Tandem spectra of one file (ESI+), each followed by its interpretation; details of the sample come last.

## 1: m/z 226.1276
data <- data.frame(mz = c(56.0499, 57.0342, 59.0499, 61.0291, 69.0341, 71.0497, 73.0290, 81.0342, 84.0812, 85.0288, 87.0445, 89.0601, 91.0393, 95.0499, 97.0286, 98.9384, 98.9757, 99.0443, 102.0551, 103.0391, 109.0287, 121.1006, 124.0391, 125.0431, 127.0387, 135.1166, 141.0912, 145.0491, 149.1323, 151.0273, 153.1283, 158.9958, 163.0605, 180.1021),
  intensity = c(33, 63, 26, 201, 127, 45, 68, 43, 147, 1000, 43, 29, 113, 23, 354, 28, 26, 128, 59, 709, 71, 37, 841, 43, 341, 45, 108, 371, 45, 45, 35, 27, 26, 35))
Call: The ion is C8H20NO6+. Observed at 98 s.
Peaks:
  m/z 57.0342 C3H5O+
  m/z 61.0291 C2H5O2+
  m/z 69.0341 C4H5O+
  m/z 71.0497 C4H7O+
  m/z 73.0290 C3H5O2+
  m/z 81.0342 C5H5O+
  m/z 85.0288 C4H5O2+
  m/z 87.0445 C4H7O2+
  m/z 91.0393 C3H7O3+
  m/z 97.0286 C5H5O2+
  m/z 99.0443 C5H7O2+
  m/z 103.0391 C4H7O3+
  m/z 109.0287 C6H5O2+
  m/z 127.0387 C6H7O3+
  m/z 145.0491 C6H9O4+

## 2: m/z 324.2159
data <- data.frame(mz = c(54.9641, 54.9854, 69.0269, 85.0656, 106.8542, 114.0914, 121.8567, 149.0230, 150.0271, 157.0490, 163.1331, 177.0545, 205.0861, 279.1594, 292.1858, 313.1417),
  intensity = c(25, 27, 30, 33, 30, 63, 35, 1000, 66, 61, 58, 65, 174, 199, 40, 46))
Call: Ion C18H30NO4+, likely [M+NH4]+ of C18H26O4; structure open. Observed at 26 s.
Peaks:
  m/z 149.0230 C8H5O3+
  m/z 157.0490 C7H9O4+
  m/z 163.1331 C8H19O3+
  m/z 177.0545 C10H9O3+
  m/z 279.1594 C16H23O4+

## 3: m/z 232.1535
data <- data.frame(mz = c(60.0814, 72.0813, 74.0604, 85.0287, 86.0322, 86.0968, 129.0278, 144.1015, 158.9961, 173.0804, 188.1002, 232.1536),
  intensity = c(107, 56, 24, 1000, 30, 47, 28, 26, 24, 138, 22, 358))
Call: [M+H]+ of CAR 4:0, C11H21NO4; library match, given at the level the spectrum supports. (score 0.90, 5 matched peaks). Observed at 97 s.
Peaks:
  m/z 60.0814 C3H10N+
  m/z 85.0287 C4H5O2+
  m/z 144.1015 C7H14NO2+
  m/z 173.0804 C8H13O4+
  m/z 232.1536 C11H22NO4+ (precursor)

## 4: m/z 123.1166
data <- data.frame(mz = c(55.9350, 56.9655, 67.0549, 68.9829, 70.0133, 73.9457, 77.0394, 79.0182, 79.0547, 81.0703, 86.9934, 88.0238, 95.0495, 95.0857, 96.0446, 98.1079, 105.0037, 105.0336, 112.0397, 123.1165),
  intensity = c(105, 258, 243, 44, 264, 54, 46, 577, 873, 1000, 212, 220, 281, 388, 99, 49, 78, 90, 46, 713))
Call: The ion is C9H15+. Possibly formed in the source. Observed at 57 s.
Peaks:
  m/z 67.0549 C5H7+
  m/z 79.0547 C6H7+
  m/z 81.0703 C6H9+
  m/z 95.0857 C7H11+
  m/z 123.1165 C9H15+ (precursor)

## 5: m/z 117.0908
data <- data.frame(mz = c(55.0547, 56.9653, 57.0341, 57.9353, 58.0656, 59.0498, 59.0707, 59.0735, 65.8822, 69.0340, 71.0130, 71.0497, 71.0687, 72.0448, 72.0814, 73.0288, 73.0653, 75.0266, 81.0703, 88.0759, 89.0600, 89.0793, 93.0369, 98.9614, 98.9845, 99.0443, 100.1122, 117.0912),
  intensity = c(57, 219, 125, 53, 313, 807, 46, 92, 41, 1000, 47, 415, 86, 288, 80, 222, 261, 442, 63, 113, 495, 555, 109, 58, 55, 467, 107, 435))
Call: The ion is C6H13O2+. Observed at 56 s.
Peaks:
  m/z 55.0547 C4H7+
  m/z 57.0341 C3H5O+
  m/z 59.0498 C3H7O+
  m/z 69.0340 C4H5O+
  m/z 71.0497 C4H7O+
  m/z 73.0288 C3H5O2+
  m/z 73.0653 C4H9O+
  m/z 81.0703 C6H9+
  m/z 89.0600 C4H9O2+
  m/z 117.0912 C6H13O2+ (precursor)

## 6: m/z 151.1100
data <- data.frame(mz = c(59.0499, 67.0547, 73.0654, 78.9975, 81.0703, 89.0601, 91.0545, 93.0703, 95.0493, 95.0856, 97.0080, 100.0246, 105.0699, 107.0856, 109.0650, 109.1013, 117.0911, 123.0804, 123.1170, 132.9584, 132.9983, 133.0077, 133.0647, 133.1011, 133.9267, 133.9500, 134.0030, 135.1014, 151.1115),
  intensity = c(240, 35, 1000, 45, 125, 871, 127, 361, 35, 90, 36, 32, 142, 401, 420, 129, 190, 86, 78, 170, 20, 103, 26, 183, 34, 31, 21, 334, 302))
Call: The ion is C10H15O+. Observed at 43 s.
Peaks:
  m/z 59.0499 C3H7O+
  m/z 73.0654 C4H9O+
  m/z 81.0703 C6H9+
  m/z 91.0545 C7H7+
  m/z 93.0703 C7H9+
  m/z 95.0856 C7H11+
  m/z 105.0699 C8H9+
  m/z 107.0856 C8H11+
  m/z 109.0650 C7H9O+
  m/z 109.1013 C8H13+
  m/z 123.0804 C8H11O+
  m/z 123.1170 C9H15+
  m/z 133.1011 C10H13+
  m/z 151.1115 C10H15O+ (precursor)

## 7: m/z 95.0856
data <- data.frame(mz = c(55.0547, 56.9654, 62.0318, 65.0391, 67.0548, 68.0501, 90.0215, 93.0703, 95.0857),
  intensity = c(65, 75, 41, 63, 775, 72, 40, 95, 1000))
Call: The ion is C7H11+. Possibly formed in the source. Observed at 40 s.
Peaks:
  m/z 55.0547 C4H7+
  m/z 65.0391 C5H5+
  m/z 67.0548 C5H7+
  m/z 95.0857 C7H11+ (precursor)

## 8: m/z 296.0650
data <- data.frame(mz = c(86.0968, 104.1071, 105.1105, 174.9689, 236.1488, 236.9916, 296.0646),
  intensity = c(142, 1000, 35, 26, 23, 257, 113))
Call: C8H20NO6P, seen as [M+K]+; assigned to Glycero-3-phosphocholine, C[N+](C)(C)CCOP(=O)([O-])OCC(O)CO. Likely class: Glycerophospholipids. Observed at 84 s.
Peaks:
  m/z 86.0968 C5H12N+
  m/z 104.1071 C5H14NO+ choline
  m/z 236.9916 C5H11KO6P+ (piece *CCOP(=O)([O-])OCC(O)CO)
  m/z 296.0646 C8H20KNO6P+ (precursor)
Candidates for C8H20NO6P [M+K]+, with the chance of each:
  0.95 Glycero-3-phosphocholine, C[N+](C)(C)CCOP(=O)([O-])OCC(O)CO
  0.05 something else

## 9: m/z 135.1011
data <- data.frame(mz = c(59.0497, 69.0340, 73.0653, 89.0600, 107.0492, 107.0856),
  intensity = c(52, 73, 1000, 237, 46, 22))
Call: The ion is C6H15O3+. Likely class: Organooxygen compounds. Observed at 22 s.
Peaks:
  m/z 59.0497 C3H7O+
  m/z 69.0340 C4H5O+
  m/z 73.0653 C4H9O+
  m/z 89.0600 C4H9O2+

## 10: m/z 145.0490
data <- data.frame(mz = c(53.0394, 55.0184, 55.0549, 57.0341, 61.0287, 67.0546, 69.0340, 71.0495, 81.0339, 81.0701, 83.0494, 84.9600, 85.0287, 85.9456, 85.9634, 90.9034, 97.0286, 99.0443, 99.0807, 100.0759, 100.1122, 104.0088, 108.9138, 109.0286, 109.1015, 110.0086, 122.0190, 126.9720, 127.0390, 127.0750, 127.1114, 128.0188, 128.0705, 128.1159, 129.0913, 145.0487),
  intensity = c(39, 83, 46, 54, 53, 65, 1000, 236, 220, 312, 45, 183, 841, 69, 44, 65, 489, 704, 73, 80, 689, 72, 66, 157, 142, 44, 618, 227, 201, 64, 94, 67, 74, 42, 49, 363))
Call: The ion is C6H9O4+. Observed at 36 s.
Peaks:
  m/z 55.0184 C3H3O+
  m/z 55.0549 C4H7+
  m/z 57.0341 C3H5O+
  m/z 61.0287 C2H5O2+
  m/z 67.0546 C5H7+
  m/z 69.0340 C4H5O+
  m/z 71.0495 C4H7O+
  m/z 81.0339 C5H5O+
  m/z 83.0494 C5H7O+
  m/z 85.0287 C4H5O2+
  m/z 97.0286 C5H5O2+
  m/z 99.0443 C5H7O2+
  m/z 109.0286 C6H5O2+
  m/z 127.0390 C6H7O3+
  m/z 145.0487 C6H9O4+ (precursor)

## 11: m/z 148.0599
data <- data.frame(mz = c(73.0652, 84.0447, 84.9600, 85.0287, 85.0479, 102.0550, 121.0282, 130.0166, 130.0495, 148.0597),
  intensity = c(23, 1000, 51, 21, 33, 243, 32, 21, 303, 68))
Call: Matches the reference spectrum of glutamic acid. Formula C5H9NO4, ion [M+H]+, structure NC(CCC(=O)O)C(=O)O. Stereochemistry is not determined. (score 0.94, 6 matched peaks). Observed at 83 s.
Peaks:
  m/z 84.0447 C4H6NO+
  m/z 85.0287 C4H5O2+
  m/z 102.0550 C4H8NO2+
  m/z 130.0495 C5H8NO3+
  m/z 148.0597 C5H10NO4+ (precursor)

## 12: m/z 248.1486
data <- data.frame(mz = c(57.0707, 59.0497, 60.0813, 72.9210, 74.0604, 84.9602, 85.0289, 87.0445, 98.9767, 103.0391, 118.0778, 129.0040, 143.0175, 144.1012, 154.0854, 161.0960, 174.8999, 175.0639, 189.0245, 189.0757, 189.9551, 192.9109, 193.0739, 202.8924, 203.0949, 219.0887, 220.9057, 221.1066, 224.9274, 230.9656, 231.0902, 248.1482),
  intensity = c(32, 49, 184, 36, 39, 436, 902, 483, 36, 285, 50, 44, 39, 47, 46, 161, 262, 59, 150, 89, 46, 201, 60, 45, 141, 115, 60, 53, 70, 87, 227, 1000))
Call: Level 3: CAR 4:0;O | C11H21NO5 | [M+H]+. Observed at 79 s.
Peaks:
  m/z 59.0497 C3H7O+
  m/z 60.0813 C3H10N+
  m/z 74.0604 C3H8NO+
  m/z 85.0289 C4H5O2+
  m/z 87.0445 C4H7O2+
  m/z 103.0391 C4H7O3+
  m/z 144.1012 C7H14NO2+
  m/z 154.0854 C8H12NO2+
  m/z 189.0757 C8H13O5+
  m/z 248.1482 C11H22NO5+ (precursor)

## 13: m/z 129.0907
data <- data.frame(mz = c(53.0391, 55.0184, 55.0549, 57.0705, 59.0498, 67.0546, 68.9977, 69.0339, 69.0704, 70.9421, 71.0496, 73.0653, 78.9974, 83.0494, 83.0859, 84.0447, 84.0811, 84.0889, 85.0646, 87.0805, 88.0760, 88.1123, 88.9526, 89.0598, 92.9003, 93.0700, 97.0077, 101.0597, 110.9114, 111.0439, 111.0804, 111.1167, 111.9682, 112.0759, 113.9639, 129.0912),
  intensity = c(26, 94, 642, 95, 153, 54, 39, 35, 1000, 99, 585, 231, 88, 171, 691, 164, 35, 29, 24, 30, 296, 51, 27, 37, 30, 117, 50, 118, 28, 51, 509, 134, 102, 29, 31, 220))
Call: Ion C7H13O2+, likely [M+H]+ of C7H12O2; structure open. Observed at 37 s.
Peaks:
  m/z 55.0184 C3H3O+
  m/z 55.0549 C4H7+
  m/z 57.0705 C4H9+
  m/z 59.0498 C3H7O+
  m/z 67.0546 C5H7+
  m/z 69.0704 C5H9+
  m/z 71.0496 C4H7O+
  m/z 73.0653 C4H9O+
  m/z 83.0494 C5H7O+
  m/z 83.0859 C6H11+
  m/z 93.0700 C7H9+
  m/z 101.0597 C5H9O2+
  m/z 111.0804 C7H11O+
  m/z 129.0912 C7H13O2+ (precursor)

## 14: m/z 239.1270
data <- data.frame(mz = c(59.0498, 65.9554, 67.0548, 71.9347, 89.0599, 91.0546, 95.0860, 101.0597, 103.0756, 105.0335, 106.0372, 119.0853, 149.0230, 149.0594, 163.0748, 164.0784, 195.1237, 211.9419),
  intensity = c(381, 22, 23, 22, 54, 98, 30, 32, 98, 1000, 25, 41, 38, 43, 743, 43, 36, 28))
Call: Ion C13H19O4+, likely [M+H]+ of C13H18O4; structure open. Observed at 55 s.
Peaks:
  m/z 59.0498 C3H7O+
  m/z 89.0599 C4H9O2+
  m/z 91.0546 C7H7+
  m/z 103.0756 C5H11O2+
  m/z 105.0335 C7H5O+
  m/z 119.0853 C9H11+
  m/z 149.0594 C9H9O2+
  m/z 163.0748 C10H11O2+
Candidates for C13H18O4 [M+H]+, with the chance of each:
  0.14 2-[2-(2-methoxyethoxy)ethoxy]-1-phenylethanone, COCCOCCOCC(=O)c1ccccc1
  0.09 1-(2-hydroxypropoxy)propan-2-yl benzoate, CC(O)COCC(C)OC(=O)c1ccccc1
  0.77 something else

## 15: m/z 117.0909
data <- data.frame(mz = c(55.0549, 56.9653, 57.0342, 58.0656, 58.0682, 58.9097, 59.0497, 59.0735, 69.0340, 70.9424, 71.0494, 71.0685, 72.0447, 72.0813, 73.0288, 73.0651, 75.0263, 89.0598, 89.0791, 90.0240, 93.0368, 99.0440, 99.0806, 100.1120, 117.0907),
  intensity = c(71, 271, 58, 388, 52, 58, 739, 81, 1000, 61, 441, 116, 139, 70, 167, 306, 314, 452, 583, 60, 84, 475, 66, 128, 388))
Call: The ion is C6H13O2+. Observed at 34 s.
Peaks:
  m/z 55.0549 C4H7+
  m/z 57.0342 C3H5O+
  m/z 59.0497 C3H7O+
  m/z 69.0340 C4H5O+
  m/z 71.0494 C4H7O+
  m/z 73.0288 C3H5O2+
  m/z 73.0651 C4H9O+
  m/z 89.0598 C4H9O2+
  m/z 99.0806 C6H11O+
  m/z 117.0907 C6H13O2+ (precursor)

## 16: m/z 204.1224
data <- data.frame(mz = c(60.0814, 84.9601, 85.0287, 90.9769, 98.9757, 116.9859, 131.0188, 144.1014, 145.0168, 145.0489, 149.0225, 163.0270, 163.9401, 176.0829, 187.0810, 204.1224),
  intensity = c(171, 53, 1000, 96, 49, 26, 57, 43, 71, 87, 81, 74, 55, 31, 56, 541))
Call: The ion is C9H18NO4+. Observed at 76 s.
Peaks:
  m/z 60.0814 C3H10N+
  m/z 85.0287 C4H5O2+
  m/z 144.1014 C7H14NO2+
  m/z 145.0489 C6H9O4+
  m/z 204.1224 C9H18NO4+ (precursor)
Candidates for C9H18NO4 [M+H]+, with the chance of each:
  0.30 Acetylcarnitine, CC(=O)OC(CC(=O)O)C[N+](C)(C)C
  0.70 something else

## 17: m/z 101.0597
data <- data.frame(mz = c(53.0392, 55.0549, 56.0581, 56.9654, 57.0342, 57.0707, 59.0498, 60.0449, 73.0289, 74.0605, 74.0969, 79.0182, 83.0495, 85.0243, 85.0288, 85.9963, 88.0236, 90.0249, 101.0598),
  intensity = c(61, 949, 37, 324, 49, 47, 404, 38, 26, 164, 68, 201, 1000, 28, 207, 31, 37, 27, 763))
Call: The ion is C5H9O2+. Possibly formed in the source. Observed at 45 s.
Peaks:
  m/z 53.0392 C4H5+
  m/z 55.0549 C4H7+
  m/z 57.0342 C3H5O+
  m/z 57.0707 C4H9+
  m/z 59.0498 C3H7O+
  m/z 83.0495 C5H7O+
  m/z 85.0288 C4H5O2+
  m/z 101.0598 C5H9O2+ (precursor)

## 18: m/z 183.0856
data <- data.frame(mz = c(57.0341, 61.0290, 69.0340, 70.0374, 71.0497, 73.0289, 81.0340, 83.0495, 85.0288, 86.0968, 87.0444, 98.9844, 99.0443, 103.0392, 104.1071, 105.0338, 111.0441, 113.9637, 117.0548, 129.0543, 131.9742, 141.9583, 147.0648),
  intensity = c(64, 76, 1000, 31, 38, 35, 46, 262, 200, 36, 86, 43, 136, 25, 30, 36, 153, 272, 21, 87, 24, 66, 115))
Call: Formula C6H14O6, ion [M+H]+. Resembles Mannitol (OCC(O)C(O)C(O)C(O)CO) but not peak for peak; possibly an isomer. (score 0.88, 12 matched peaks). Observed at 85 s.
Peaks:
  m/z 57.0341 C3H5O+
  m/z 61.0290 C2H5O2+
  m/z 69.0340 C4H5O+
  m/z 83.0495 C5H7O+
  m/z 85.0288 C4H5O2+
  m/z 87.0444 C4H7O2+
  m/z 99.0443 C5H7O2+
  m/z 103.0392 C4H7O3+
  m/z 111.0441 C6H7O2+
  m/z 129.0543 C6H9O3+
  m/z 147.0648 C6H11O4+

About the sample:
The study covers: Bacteria, Fungi
Mass spectrometer: Q Exactive Plus
Sample: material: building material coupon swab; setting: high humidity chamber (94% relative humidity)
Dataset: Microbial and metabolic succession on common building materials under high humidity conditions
